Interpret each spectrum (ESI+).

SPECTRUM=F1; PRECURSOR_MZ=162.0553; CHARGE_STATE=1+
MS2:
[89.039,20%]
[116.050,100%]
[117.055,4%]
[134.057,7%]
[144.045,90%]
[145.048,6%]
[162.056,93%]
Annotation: Ion C9H8NO2+, likely [M+H]+ of C9H7NO2; structure open. (p = 0.99). Elutes at 2.5 min.
Annotated peaks: 89.039 = C7H5+ (loss of C2H3NO2); 116.050 = C8H6N+ (loss of CH2O2); 144.045 = C9H6NO+ (loss of H2O); 162.056 = C9H8NO2+ (precursor)
Candidates for C9H7NO2 [M+H]+, with the chance of each: 2,4-Quinolinediol, Oc1cc(O)c2ccccc2n1, p=21%; 2,8-Quinolinediol, O=c1ccc2cccc(O)c2[nH]1, p=6%; quinoline-2,6-diol, Oc1ccc2nc(O)ccc2c1, p=4%; 7-hydroxy-1H-quinolin-2-one, O=c1ccc2ccc(O)cc2[nH]1, p=4%; none of these, p=65%

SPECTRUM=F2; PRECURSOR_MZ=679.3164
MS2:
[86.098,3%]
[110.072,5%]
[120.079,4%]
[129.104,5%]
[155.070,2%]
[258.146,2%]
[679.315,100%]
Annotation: Not annotated. Elutes at 4.2 min.

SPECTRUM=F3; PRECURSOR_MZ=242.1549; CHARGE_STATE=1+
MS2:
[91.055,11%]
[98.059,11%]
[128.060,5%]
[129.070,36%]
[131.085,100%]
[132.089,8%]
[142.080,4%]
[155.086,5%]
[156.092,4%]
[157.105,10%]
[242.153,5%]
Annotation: Composition C16H20NO+; not identified further. (p = 1.00). Elutes at 5.0 min.
Annotated peaks: 91.055 = C7H7+ (loss of C9H13NO); 129.070 = C10H9+ (loss of C6H11NO); 131.085 = C10H11+ (loss of C6H9NO); 155.086 = C12H11+ (loss of C4H9NO); 242.153 = C16H20NO+ (precursor)

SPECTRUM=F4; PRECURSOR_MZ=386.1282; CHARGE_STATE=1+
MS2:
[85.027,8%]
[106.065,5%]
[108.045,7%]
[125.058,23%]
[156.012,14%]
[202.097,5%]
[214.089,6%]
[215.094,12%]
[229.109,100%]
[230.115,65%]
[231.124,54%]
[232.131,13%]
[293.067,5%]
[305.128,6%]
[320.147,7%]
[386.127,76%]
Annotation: Ion C18H20N5O3S+, likely [M+H]+ of C18H19N5O3S; structure open. Class: Benzene and substituted derivatives. (p = 0.98). Elutes at 5.3 min.
Annotated peaks: 106.065 = C7H8N+; 108.045 = C6H6NO+; 125.058 = C5H7N3O+•; 156.012 = C6H6NO2S+; 215.094 = C11H11N4O+ (loss of C7H9NO2S); 229.109 = C12H13N4O+ (loss of C6H7NO2S); 231.124 = C12H15N4O+ (loss of C6H5NO2S); 293.067 = C15H9N4O3+ (loss of C3H11NS); 386.127 = C18H20N5O3S+ (precursor)
Candidates for C18H19N5O3S [M+H]+, with the chance of each: Nc1ccc(S(=O)(=O)Nc2nc3ccccc3nc2N2CCOCC2)cc1, p=11%; none of these, p=89%

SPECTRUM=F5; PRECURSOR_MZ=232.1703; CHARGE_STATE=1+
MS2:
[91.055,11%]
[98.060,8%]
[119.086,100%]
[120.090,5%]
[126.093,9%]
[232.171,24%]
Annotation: Composition C15H22NO+; not identified further. (p = 1.00). Elutes at 5.3 min.
Annotated peaks: 91.055 = C7H7+ (loss of C8H15NO); 98.060 = C5H8NO+ (loss of C10H14); 119.086 = C9H11+ (loss of C6H11NO); 126.093 = C7H12NO+ (loss of C8H10); 232.171 = C15H22NO+ (precursor)

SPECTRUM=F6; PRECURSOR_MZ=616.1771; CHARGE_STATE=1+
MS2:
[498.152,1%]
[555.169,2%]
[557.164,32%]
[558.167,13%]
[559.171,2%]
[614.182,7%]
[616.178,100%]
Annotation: C27H25F3N7O7+ fits the precursor and fragments; [M+H]+ of C27H24F3N7O7. Structure not assigned. Elutes at 5.8 min.

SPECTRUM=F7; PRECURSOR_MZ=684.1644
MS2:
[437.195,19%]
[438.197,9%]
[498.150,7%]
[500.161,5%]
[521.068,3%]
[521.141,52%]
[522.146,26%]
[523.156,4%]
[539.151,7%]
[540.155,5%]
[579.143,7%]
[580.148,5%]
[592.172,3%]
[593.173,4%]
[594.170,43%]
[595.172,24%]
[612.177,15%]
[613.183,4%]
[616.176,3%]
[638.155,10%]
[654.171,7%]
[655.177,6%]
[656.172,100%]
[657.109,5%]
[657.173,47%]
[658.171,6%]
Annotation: No annotation. Elutes at 5.8 min.

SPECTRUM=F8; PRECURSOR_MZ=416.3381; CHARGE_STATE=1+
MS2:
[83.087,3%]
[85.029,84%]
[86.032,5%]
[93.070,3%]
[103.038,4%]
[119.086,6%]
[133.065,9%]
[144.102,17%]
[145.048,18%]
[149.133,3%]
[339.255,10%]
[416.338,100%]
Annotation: acylcarnitine; CAR 16:0;O; C23H45NO5; [M+H]+. Elutes at 6.1 min.
Annotated peaks: 83.087 = C6H11+; 85.029 = C4H5O2+; 103.038 = C4H7O3+; 119.086 = C9H11+; 133.065 = C9H9O+; 144.102 = C7H14NO2+; 339.255 = C20H35O4+ (loss of C3H11NO); 416.338 = C23H46NO5+ (precursor)

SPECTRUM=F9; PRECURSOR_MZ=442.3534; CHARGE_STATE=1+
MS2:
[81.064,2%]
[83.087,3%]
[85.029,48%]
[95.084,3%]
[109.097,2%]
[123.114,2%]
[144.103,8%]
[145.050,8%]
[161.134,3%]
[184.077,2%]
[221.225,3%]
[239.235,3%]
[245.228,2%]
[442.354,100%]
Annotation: Fragments are those of a acylcarnitine. Mass fits CAR 18:1;O, C25H47NO5, as [M+H]+. Elutes at 6.3 min.
Annotated peaks: 85.029 = C4H5O2+; 144.103 = C7H14NO2+; 145.050 = C6H9O4+; 161.134 = C12H17+; 442.354 = C25H48NO5+ (precursor)

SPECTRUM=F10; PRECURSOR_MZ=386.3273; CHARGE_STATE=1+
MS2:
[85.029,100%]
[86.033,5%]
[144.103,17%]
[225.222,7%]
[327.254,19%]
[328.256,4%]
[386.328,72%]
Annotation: acylcarnitine; CAR 15:0; C22H43NO4; [M+H]+. Elutes at 6.5 min.
Annotated peaks: 85.029 = C4H5O2+; 144.103 = C7H14NO2+; 225.222 = C15H29O+ (loss of C7H15NO3); 327.254 = C19H35O4+ (loss of C3H9N); 386.328 = C22H44NO4+ (precursor)

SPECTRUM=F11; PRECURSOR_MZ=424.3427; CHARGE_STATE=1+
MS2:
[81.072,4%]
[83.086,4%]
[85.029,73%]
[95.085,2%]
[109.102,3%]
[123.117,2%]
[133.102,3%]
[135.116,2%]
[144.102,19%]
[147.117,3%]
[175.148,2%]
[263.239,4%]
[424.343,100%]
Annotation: acylcarnitine; CAR 18:2; C25H45NO4; [M+H]+. Elutes at 6.5 min.
Annotated peaks: 83.086 = C6H11+; 85.029 = C4H5O2+; 109.102 = C8H13+; 133.102 = C10H13+; 144.102 = C7H14NO2+; 263.239 = C18H31O+ (loss of C7H15NO3); 424.343 = C25H46NO4+ (precursor)

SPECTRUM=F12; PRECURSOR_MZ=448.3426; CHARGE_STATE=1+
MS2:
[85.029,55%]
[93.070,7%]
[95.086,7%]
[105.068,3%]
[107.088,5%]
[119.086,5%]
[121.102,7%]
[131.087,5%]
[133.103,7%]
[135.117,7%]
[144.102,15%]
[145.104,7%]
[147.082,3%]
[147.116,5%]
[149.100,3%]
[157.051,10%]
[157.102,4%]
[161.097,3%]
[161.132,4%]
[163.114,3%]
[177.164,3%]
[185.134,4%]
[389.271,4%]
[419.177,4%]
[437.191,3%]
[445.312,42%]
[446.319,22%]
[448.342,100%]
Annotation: acylcarnitine; CAR 20:4; C27H45NO4; [M+H]+. Double-bond position and branching are not determined. Elutes at 6.6 min.
Annotated peaks: 85.029 = C4H5O2+; 93.070 = C7H9+; 95.086 = C7H11+; 119.086 = C9H11+; 121.102 = C9H13+; 131.087 = C10H11+; 135.117 = C10H15+; 144.102 = C7H14NO2+; 147.082 = C10H11O+; 157.051 = C7H9O4+; 157.102 = C12H13+; 161.097 = C11H13O+; 177.164 = C13H21+; 185.134 = C14H17+; 389.271 = C24H37O4+ (loss of C3H9N); 448.342 = C27H46NO4+ (precursor)

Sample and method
Organism or sample type: Mus musculus
Instrument: impact
Preparation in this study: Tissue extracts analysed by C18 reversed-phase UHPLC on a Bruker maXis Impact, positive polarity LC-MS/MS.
Run details: method: C18 RP-UHPLC positive maXis Impact; material: vagina
Repository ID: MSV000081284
